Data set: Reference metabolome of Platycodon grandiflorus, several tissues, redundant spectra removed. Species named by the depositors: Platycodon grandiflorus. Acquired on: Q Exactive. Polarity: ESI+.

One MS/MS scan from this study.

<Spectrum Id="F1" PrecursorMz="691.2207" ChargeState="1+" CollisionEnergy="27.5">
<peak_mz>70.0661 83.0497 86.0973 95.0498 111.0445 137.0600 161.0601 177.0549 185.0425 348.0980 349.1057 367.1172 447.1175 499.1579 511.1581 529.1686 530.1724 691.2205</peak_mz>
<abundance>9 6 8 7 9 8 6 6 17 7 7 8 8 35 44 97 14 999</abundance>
<assignment>"" "C5H7O+" "" "C6H7O+" "C6H7O2+" "C8H9O2+" "C10H9O2+" "C10H9O3+" "C6H10NaO5+" "" "C19H18NaO5+" "C19H20NaO6+" "" "C24H28NaO10+" "C25H28NaO10+" "C25H30NaO11+" "" "precursor"</assignment>
</Spectrum>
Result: Likely formula C31H40O16 ([M+Na]+, ion C31H40NaO16+). (p = 0.99)
